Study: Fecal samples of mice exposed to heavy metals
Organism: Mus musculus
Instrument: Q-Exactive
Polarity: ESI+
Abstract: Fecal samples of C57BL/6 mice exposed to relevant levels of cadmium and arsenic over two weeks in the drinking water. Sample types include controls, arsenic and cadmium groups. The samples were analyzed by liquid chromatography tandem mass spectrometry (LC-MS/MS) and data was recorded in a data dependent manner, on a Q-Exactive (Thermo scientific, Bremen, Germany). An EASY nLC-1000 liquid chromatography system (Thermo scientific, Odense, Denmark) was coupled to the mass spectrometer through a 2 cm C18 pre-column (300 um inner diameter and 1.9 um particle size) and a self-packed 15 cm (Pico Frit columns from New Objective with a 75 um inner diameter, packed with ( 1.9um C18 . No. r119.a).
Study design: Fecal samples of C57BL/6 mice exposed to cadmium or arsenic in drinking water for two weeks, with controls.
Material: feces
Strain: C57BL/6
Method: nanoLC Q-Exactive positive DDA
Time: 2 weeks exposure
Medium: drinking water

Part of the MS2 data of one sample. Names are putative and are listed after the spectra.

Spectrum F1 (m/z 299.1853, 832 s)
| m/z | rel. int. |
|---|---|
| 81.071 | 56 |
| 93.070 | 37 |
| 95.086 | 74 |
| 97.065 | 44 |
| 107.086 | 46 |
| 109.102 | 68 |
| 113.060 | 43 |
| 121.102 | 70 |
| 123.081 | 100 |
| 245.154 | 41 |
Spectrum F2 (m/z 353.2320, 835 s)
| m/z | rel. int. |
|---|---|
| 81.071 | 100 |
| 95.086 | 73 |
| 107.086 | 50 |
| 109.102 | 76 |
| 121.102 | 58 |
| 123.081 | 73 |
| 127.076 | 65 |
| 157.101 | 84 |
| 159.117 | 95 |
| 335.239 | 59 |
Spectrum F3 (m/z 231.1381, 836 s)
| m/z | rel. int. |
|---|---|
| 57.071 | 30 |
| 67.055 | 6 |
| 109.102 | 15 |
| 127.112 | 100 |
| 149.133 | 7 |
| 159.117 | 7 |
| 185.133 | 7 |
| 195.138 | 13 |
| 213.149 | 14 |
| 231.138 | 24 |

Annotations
F1 (299.1853): Ion C16H27O5+, likely [M+H]+ of C16H26O5; structure open.
Possible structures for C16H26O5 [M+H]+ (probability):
- CC1CCC2(C)C(C)C(O)OC3OC4(C)CCC1C32OO4: 0.09
- CC1CCC2C(C)C(O)OC3OC4(C)CCC1C32COO4: 0.03
- CC1CCC2C(C)C(CO)OC3OC4(C)CCC1C32OO4: 0.03
- not listed: 0.85
Peak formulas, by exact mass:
- 81.071 C6H9+
- 93.070 C7H9+
- 95.086 C7H11+
- 97.065 C6H9O+
- 107.086 C8H11+
- 109.102 C8H13+
- 113.060 C6H9O2+
- 121.102 C9H13+
- 123.081 C8H11O+
- 245.154 C16H21O2+
F2 (353.2320): Ion C20H33O5+, likely [M+H]+ of C20H32O5; structure open.
Peak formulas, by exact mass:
- 81.071 C6H9+
- 95.086 C7H11+
- 107.086 C8H11+
- 109.102 C8H13+
- 121.102 C9H13+
- 123.081 C8H11O+
- 127.076 C7H11O2+
- 157.101 C12H13+
- 159.117 C12H15+
F3 (231.1381): Ion formula C15H19O2+; adduct and structure open.
Peak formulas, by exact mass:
- 57.071 C4H9+
- 67.055 C5H7+
- 109.102 C8H13+
- 127.112 C8H15O+
- 149.133 C11H17+
- 159.117 C12H15+
- 185.133 C14H17+
- 231.138 C15H19O2+ (precursor)
